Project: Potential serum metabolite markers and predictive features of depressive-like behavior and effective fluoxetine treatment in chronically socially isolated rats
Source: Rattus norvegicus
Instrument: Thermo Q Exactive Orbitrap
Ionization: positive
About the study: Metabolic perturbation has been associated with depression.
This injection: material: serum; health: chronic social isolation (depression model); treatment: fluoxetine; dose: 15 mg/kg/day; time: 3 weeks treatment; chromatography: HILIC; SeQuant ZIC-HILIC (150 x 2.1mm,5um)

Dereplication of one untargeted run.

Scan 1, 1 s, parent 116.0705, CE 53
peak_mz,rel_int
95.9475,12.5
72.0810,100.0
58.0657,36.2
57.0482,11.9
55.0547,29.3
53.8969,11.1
The ion is C5H10NO2+. Estimated probability 1.00.
Assigned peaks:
- 72.0810 C4H10N+ (loss of CO2)
- 58.0657 C3H8N+ (loss of C2H2O2)
- 55.0547 C4H7+ (loss of CH3NO2)

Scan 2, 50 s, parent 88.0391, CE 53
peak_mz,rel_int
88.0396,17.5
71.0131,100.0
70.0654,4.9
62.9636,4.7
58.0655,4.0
The ion is C3H6NO2+. Estimated probability 1.00.
Assigned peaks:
- 88.0396 C3H6NO2+ (precursor)
- 71.0131 C3H3O2+ (loss of NH3)

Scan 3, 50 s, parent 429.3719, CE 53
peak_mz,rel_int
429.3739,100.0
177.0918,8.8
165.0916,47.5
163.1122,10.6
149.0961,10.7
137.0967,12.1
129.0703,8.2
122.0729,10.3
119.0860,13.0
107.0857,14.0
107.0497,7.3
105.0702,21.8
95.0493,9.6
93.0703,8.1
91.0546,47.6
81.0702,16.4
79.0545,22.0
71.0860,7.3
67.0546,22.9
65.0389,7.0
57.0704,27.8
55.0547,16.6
The ion is C29H49O2+. Estimated probability 0.97.
Assigned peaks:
- 429.3739 C29H49O2+ (precursor)
- 177.0918 C11H13O2+
- 165.0916 C10H13O2+
- 163.1122 C11H15O+
- 149.0961 C10H13O+
- 137.0967 C9H13O+
- 129.0703 C10H9+
- 122.0729 C8H10O+•
- 119.0860 C9H11+
- 107.0857 C8H11+
- 107.0497 C7H7O+
- 105.0702 C8H9+
- 95.0493 C6H7O+
- 93.0703 C7H9+
- 91.0546 C7H7+
- 81.0702 C6H9+
- 79.0545 C6H7+
- 71.0860 C5H11+
- 67.0546 C5H7+
- 65.0389 C5H5+
- 57.0704 C4H9+
- 55.0547 C4H7+
Chance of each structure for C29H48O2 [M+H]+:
- Cc1c(C)c2c(c(C)c1O)C=CC(C)(CCCC(C)CCCC(C)CCCC(C)C)O2: 0.36
- CC(=CCC1=C(C)C(=O)C(C)=C(C)C1=O)CCCC(C)CCCC(C)CCCC(C)C: 0.10
- something else: 0.54

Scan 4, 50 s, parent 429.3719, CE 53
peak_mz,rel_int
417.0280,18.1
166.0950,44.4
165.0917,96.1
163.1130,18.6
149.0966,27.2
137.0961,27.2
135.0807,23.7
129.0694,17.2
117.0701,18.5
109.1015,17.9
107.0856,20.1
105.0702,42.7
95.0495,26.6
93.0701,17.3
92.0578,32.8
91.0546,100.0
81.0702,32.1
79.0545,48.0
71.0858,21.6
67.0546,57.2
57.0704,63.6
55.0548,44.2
The ion is C29H49O2+. Estimated probability 0.97.
Assigned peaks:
- 165.0917 C10H13O2+
- 163.1130 C11H15O+
- 149.0966 C10H13O+
- 137.0961 C9H13O+
- 135.0807 C9H11O+
- 129.0694 C10H9+
- 117.0701 C9H9+
- 109.1015 C8H13+
- 107.0856 C8H11+
- 105.0702 C8H9+
- 95.0495 C6H7O+
- 93.0701 C7H9+
- 91.0546 C7H7+
- 81.0702 C6H9+
- 79.0545 C6H7+
- 71.0858 C5H11+
- 67.0546 C5H7+
- 57.0704 C4H9+
- 55.0548 C4H7+

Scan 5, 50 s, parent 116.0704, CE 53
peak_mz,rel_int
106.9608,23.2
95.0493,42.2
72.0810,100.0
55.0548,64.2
The ion is C5H10NO2+. Estimated probability 0.99.
Assigned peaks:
- 72.0810 C4H10N+ (loss of CO2)
- 55.0548 C4H7+ (loss of CH3NO2)
Chance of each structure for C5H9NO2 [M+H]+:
- 4,4-dimethyl-1,3-oxazolidin-2-one, CC1(C)COC(=O)N1: 0.12
- cyclopropyl(methyl)carbamic acid, CN(C(=O)O)C1CC1: 0.04
- something else: 0.84

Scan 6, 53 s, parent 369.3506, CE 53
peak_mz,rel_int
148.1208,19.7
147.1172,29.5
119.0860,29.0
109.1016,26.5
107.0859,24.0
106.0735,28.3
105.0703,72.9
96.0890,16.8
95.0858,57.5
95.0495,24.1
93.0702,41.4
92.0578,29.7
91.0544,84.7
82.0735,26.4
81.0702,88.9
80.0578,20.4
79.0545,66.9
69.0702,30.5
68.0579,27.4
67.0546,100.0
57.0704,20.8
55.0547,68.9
The ion is C27H45+. Estimated probability 0.98.
Assigned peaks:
- 147.1172 C11H15+
- 119.0860 C9H11+
- 109.1016 C8H13+
- 107.0859 C8H11+
- 105.0703 C8H9+
- 95.0858 C7H11+
- 93.0702 C7H9+
- 91.0544 C7H7+
- 81.0702 C6H9+
- 79.0545 C6H7+
- 69.0702 C5H9+
- 67.0546 C5H7+
- 57.0704 C4H9+
- 55.0547 C4H7+

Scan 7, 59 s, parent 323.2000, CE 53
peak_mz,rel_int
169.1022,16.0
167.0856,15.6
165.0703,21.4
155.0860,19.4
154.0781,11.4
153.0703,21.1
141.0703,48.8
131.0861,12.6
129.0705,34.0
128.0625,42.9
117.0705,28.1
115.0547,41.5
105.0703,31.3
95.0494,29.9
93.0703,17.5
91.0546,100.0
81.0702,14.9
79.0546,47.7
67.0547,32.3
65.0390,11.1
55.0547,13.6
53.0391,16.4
The ion is C22H27O2+. Estimated probability 1.00.
Assigned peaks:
- 169.1022 C13H13+
- 167.0856 C13H11+
- 165.0703 C13H9+
- 155.0860 C12H11+
- 154.0781 C12H10+•
- 153.0703 C12H9+
- 141.0703 C11H9+
- 131.0861 C10H11+
- 129.0705 C10H9+
- 128.0625 C10H8+•
- 117.0705 C9H9+
- 115.0547 C9H7+
- 105.0703 C8H9+
- 95.0494 C6H7O+
- 93.0703 C7H9+
- 91.0546 C7H7+
- 81.0702 C6H9+
- 79.0546 C6H7+
- 67.0547 C5H7+
- 65.0390 C5H5+
- 55.0547 C4H7+
- 53.0391 C4H5+

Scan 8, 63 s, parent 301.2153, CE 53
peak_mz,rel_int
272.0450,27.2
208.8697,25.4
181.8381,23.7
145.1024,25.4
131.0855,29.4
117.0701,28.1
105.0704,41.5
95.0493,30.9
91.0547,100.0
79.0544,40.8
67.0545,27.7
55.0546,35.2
The ion is C20H29O2+. Estimated probability 0.92.
Assigned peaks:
- 145.1024 C11H13+
- 131.0855 C10H11+
- 117.0701 C9H9+
- 105.0704 C8H9+
- 95.0493 C6H7O+
- 91.0547 C7H7+
- 79.0544 C6H7+
- 67.0545 C5H7+
- 55.0546 C4H7+

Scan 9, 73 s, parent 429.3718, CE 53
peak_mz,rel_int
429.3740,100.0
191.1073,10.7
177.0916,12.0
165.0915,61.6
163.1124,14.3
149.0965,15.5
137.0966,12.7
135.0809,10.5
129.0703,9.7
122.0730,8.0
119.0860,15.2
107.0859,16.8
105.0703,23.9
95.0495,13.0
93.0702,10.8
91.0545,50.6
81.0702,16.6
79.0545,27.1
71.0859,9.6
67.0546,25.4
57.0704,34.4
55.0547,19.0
The ion is C29H49O2+. Estimated probability 0.97.
Assigned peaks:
- 429.3740 C29H49O2+ (precursor)
- 191.1073 C12H15O2+
- 177.0916 C11H13O2+
- 165.0915 C10H13O2+
- 163.1124 C11H15O+
- 149.0965 C10H13O+
- 137.0966 C9H13O+
- 135.0809 C9H11O+
- 129.0703 C10H9+
- 122.0730 C8H10O+•
- 119.0860 C9H11+
- 107.0859 C8H11+
- 105.0703 C8H9+
- 95.0495 C6H7O+
- 93.0702 C7H9+
- 91.0545 C7H7+
- 81.0702 C6H9+
- 79.0545 C6H7+
- 71.0859 C5H11+
- 67.0546 C5H7+
- 57.0704 C4H9+
- 55.0547 C4H7+
Chance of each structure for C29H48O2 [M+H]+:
- Cc1c(C)c2c(c(C)c1O)C=CC(C)(CCCC(C)CCCC(C)CCCC(C)C)O2: 0.36
- CC(=CCC1=C(C)C(=O)C(C)=C(C)C1=O)CCCC(C)CCCC(C)CCCC(C)C: 0.10
- something else: 0.54

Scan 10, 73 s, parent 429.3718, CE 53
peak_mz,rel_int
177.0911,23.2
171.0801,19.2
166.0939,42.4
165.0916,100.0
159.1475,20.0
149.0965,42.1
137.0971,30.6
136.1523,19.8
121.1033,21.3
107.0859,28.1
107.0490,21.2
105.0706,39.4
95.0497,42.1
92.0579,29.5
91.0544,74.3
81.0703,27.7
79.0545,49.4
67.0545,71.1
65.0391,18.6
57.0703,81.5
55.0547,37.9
The ion is C29H49O2+. Estimated probability 0.97.
Assigned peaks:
- 177.0911 C11H13O2+
- 171.0801 C12H11O+
- 165.0916 C10H13O2+
- 149.0965 C10H13O+
- 137.0971 C9H13O+
- 107.0859 C8H11+
- 107.0490 C7H7O+
- 105.0706 C8H9+
- 95.0497 C6H7O+
- 91.0544 C7H7+
- 81.0703 C6H9+
- 79.0545 C6H7+
- 67.0545 C5H7+
- 65.0391 C5H5+
- 57.0703 C4H9+
- 55.0547 C4H7+
Chance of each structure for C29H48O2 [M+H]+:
- Cc1c(C)c2c(c(C)c1O)C=CC(C)(CCCC(C)CCCC(C)CCCC(C)C)O2: 0.36
- CC(=CCC1=C(C)C(=O)C(C)=C(C)C1=O)CCCC(C)CCCC(C)CCCC(C)C: 0.10
- something else: 0.54

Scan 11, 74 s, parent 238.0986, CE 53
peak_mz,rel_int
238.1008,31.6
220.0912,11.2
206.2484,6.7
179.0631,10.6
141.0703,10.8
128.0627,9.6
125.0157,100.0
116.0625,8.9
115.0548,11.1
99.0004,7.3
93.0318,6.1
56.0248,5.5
The ion is C13H17ClNO+. Class: Benzene and substituted derivatives. Estimated probability 1.00.
Assigned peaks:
- 238.1008 C13H17ClNO+ (precursor)
- 179.0631 C11H12Cl+ (loss of C2H5NO)
- 141.0703 C11H9+ (loss of C2H8ClNO)
- 125.0157 C7H6Cl+
- 115.0548 C9H7+
- 99.0004 C5H4Cl+

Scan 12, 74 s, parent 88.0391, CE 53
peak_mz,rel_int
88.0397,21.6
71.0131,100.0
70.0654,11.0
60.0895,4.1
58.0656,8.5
The ion is C3H6NO2+. Estimated probability 1.00.
Assigned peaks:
- 88.0397 C3H6NO2+ (precursor)
- 71.0131 C3H3O2+ (loss of NH3)

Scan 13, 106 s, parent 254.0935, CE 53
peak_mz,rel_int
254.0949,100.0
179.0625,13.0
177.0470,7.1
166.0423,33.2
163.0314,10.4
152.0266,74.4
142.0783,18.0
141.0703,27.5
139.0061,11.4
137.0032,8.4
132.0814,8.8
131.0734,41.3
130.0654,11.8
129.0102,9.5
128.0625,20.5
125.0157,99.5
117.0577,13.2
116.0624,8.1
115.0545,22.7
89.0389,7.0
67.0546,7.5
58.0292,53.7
Ion C13H17ClNO2+, likely [M+H]+ of C13H16ClNO2; structure open. Estimated probability 0.94.
Assigned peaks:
- 254.0949 C13H17ClNO2+ (precursor)
- 179.0625 C11H12Cl+ (loss of C2H5NO2)
- 177.0470 C11H10Cl+ (loss of C2H7NO2)
- 166.0423 C9H9ClN+ (loss of C4H8O2)
- 163.0314 C10H8Cl+ (loss of C3H9NO2)
- 152.0266 C8H7ClN+
- 142.0783 C11H10+•
- 141.0703 C11H9+
- 132.0814 C9H10N+
- 131.0734 C9H9N+•
- 130.0654 C9H8N+
- 129.0102 C6H6ClO+
- 128.0625 C10H8+•
- 125.0157 C7H6Cl+
- 117.0577 C8H7N+•
- 115.0545 C9H7+
- 89.0389 C7H5+
- 67.0546 C5H7+
- 58.0292 C2H4NO+
Chance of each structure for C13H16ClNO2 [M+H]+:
- Cyclohexanone, 2-(2-chlorophenyl)-6-hydroxy-2-(methylamino), CNC1(c2ccccc2Cl)CCCC(O)C1=O: 0.12
- something else: 0.88

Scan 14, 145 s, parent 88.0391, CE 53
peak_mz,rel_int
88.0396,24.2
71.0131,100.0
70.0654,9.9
The ion is C3H6NO2+. Estimated probability 1.00.
Assigned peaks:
- 88.0396 C3H6NO2+ (precursor)
- 71.0131 C3H3O2+ (loss of NH3)

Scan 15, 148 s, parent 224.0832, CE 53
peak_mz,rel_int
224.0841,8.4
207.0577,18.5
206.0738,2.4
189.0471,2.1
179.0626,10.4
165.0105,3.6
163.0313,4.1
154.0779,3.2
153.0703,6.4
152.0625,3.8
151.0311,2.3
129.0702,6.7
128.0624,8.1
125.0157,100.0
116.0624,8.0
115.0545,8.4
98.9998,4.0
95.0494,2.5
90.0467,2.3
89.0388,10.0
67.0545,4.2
Formula C12H14ClNO, ion [M+H]+. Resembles Norketamine (NC1(c2ccccc2Cl)CCCCC1=O) but not peak for peak; possibly an isomer. (Benzenoids / Benzene and substituted derivatives).
Assigned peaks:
- 224.0841 C12H15ClNO+ (precursor)
- 207.0577 C12H12ClO+ (loss of NH3)
- 206.0738 C12H13ClN+ (loss of H2O)
- 189.0471 C12H10Cl+ (loss of H2O + NH3)
- 179.0626 C11H12Cl+ (loss of CH3NO)
- 165.0105 C9H6ClO+ (loss of C3H9N)
- 163.0313 C10H8Cl+ (loss of C2H7NO)
- 151.0311 C9H8Cl+ (loss of C3H7NO)
- 129.0702 C10H9+ (loss of C2H6ClNO)
- 125.0157 C7H6Cl+ (loss of C5H9NO)
- 115.0545 C9H7+
- 95.0494 C6H7O+
- 67.0545 C5H7+

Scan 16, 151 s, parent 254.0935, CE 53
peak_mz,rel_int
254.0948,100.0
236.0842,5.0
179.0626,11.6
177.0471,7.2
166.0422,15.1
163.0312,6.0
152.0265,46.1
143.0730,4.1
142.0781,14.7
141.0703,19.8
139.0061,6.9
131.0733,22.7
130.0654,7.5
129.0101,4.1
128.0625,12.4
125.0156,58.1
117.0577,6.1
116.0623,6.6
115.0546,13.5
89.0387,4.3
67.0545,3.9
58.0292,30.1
Ion C13H17ClNO2+, likely [M+H]+ of C13H16ClNO2; structure open. Estimated probability 0.94.
Assigned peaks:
- 254.0948 C13H17ClNO2+ (precursor)
- 236.0842 C13H15ClNO+ (loss of H2O)
- 179.0626 C11H12Cl+ (loss of C2H5NO2)
- 177.0471 C11H10Cl+ (loss of C2H7NO2)
- 166.0422 C9H9ClN+ (loss of C4H8O2)
- 163.0312 C10H8Cl+ (loss of C3H9NO2)
- 152.0265 C8H7ClN+
- 142.0781 C11H10+•
- 141.0703 C11H9+
- 131.0733 C9H9N+•
- 130.0654 C9H8N+
- 129.0101 C6H6ClO+
- 128.0625 C10H8+•
- 125.0156 C7H6Cl+
- 117.0577 C8H7N+•
- 116.0623 C9H8+•
- 115.0546 C9H7+
- 89.0387 C7H5+
- 67.0545 C5H7+
- 58.0292 C2H4NO+
Chance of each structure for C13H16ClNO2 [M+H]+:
- Cyclohexanone, 2-(2-chlorophenyl)-6-hydroxy-2-(methylamino), CNC1(c2ccccc2Cl)CCCC(O)C1=O: 0.10
- something else: 0.90

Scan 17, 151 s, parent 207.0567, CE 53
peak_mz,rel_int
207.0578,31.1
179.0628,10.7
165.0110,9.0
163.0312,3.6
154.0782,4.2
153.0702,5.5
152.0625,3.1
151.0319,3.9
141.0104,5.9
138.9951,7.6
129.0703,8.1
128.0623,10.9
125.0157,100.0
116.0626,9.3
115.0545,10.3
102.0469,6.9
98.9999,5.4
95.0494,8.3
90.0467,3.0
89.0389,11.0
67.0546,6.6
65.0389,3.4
The ion is C12H12ClO+. Estimated probability 0.99.
Assigned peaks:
- 207.0578 C12H12ClO+ (precursor)
- 179.0628 C11H12Cl+ (loss of CO)
- 165.0110 C9H6ClO+ (loss of C3H6)
- 153.0702 C12H9+ (loss of H3ClO)
- 141.0104 C7H6ClO+ (loss of C5H6)
- 138.9951 C7H4ClO+ (loss of C5H8)
- 129.0703 C10H9+ (loss of C2H3ClO)
- 128.0623 C10H8+•
- 125.0157 C7H6Cl+ (loss of C5H6O)
- 115.0545 C9H7+ (loss of C3H5ClO)
- 98.9999 C5H4Cl+
- 95.0494 C6H7O+
- 89.0389 C7H5+
- 67.0546 C5H7+
Chance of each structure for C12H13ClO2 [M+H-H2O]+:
- 2-(2-chlorophenyl)-2-hydroxycyclohexan-1-one, O=C1CCCCC1(O)c1ccccc1Cl: 0.15
- something else: 0.85

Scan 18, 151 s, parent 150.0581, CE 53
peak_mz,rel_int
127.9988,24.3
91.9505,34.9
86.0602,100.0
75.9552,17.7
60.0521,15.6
Ion C5H12NO2S+, likely [M+H]+ of C5H11NO2S; structure open. Estimated probability 0.96.
Assigned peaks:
- 86.0602 C4H8NO+ (loss of CH4OS)

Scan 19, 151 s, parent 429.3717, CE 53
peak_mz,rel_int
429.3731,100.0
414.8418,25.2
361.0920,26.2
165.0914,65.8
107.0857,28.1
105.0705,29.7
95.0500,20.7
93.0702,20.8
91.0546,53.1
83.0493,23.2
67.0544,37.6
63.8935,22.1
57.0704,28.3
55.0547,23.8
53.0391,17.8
Ion formula probably C29H49O2+. Estimated probability 0.75.
Assigned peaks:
- 429.3731 C29H49O2+ (precursor)
- 165.0914 C10H13O2+
- 107.0857 C8H11+
- 105.0705 C8H9+
- 95.0500 C6H7O+
- 93.0702 C7H9+
- 91.0546 C7H7+
- 83.0493 C5H7O+
- 67.0544 C5H7+
- 57.0704 C4H9+
- 55.0547 C4H7+
- 53.0391 C4H5+

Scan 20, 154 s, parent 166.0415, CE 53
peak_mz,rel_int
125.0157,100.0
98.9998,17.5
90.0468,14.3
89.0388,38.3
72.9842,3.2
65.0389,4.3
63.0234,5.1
The ion is C9H9ClN+. Class: Benzene and substituted derivatives. Estimated probability 0.99.
Assigned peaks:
- 125.0157 C7H6Cl+ (loss of C2H3N)
- 98.9998 C5H4Cl+ (loss of C4H5N)
- 90.0468 C7H6+•
- 89.0388 C7H5+ (loss of C2H4ClN)
- 65.0389 C5H5+
- 63.0234 C5H3+

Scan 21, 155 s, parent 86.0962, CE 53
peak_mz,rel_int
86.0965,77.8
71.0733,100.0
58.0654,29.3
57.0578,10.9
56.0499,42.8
The ion is C5H12N+. Class: Organonitrogen compounds. Estimated probability 1.00.
Assigned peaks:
- 86.0965 C5H12N+ (precursor)
- 58.0654 C3H8N+ (loss of C2H4)
- 56.0499 C3H6N+ (loss of C2H6)

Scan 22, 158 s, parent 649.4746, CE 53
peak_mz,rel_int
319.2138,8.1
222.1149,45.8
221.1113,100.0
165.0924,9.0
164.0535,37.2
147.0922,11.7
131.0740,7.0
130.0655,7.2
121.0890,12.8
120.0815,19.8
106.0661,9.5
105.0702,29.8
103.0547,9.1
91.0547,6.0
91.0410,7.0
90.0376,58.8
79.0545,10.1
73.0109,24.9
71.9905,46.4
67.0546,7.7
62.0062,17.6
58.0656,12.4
Formula C34H61FN8OS ([M+H]+), rings plus double bonds: 8. No structure assigned.
Assigned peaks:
- 221.1113 C12H17N2S+
- 164.0535 C9H10NS+
- 147.0922 C9H11N2+
- 131.0740 C4H8FN4+
- 130.0655 C9H8N+
- 105.0702 C8H9+
- 90.0376 C3H8NS+
- 79.0545 C6H7+
- 73.0109 C3H5S+
- 71.9905 C2H2NS+
- 67.0546 C5H7+
- 62.0062 CH4NS+
- 58.0656 C3H8N+

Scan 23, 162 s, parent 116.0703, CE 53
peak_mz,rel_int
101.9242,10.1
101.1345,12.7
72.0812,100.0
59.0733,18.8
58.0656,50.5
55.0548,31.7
The ion is C5H10NO2+. Estimated probability 1.00.
Assigned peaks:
- 72.0812 C4H10N+ (loss of CO2)
- 58.0656 C3H8N+ (loss of C2H2O2)
- 55.0548 C4H7+ (loss of CH3NO2)

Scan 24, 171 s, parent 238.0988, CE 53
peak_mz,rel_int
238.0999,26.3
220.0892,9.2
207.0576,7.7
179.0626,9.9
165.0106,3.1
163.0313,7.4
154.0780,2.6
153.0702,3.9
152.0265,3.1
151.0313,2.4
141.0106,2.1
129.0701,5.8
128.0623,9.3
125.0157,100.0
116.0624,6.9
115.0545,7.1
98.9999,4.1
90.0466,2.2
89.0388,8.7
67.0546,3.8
C13H16ClNO, seen as [M+H]+. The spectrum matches Ketamine, CNC1(c2ccccc2Cl)CCCCC1=O (MSI level 2). Class: Benzene and substituted derivatives.
Assigned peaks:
- 238.0999 C13H17ClNO+ (precursor)
- 165.0106 C9H6ClO+ (loss of C4H11N)
- 163.0313 C10H8Cl+ (loss of C3H9NO)
- 152.0265 C8H7ClN+ (loss of C5H10O)
- 151.0313 C9H8Cl+ (loss of C4H9NO)
- 141.0106 C7H6ClO+ (loss of C6H11N)
- 129.0701 C10H9+
- 125.0157 C7H6Cl+ chlorobenzyl
- 115.0545 C9H7+
- 98.9999 C5H4Cl+
- 89.0388 C7H5+
- 67.0546 C5H7+

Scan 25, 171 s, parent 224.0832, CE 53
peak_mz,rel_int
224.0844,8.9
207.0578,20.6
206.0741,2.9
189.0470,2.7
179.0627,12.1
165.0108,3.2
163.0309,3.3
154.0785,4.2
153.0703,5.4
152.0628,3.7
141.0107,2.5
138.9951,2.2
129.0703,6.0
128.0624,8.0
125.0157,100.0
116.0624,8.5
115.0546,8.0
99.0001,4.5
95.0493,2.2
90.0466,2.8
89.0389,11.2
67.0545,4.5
Tentative: Norketamine (C12H14ClNO, [M+H]+), NC1(c2ccccc2Cl)CCCCC1=O, or a close isomer. Belongs to Benzene and substituted derivatives.
Assigned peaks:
- 224.0844 C12H15ClNO+ (precursor)
- 207.0578 C12H12ClO+ (loss of NH3)
- 206.0741 C12H13ClN+ (loss of H2O)
- 189.0470 C12H10Cl+ (loss of H2O + NH3)
- 179.0627 C11H12Cl+ (loss of CH3NO)
- 165.0108 C9H6ClO+ (loss of C3H9N)
- 163.0309 C10H8Cl+ (loss of C2H7NO)
- 141.0107 C7H6ClO+ (loss of C5H9N)
- 138.9951 C7H4ClO+ (loss of C5H11N)
- 129.0703 C10H9+ (loss of C2H6ClNO)
- 125.0157 C7H6Cl+ (loss of C5H9NO)
- 115.0546 C9H7+
- 95.0493 C6H7O+
- 67.0545 C5H7+
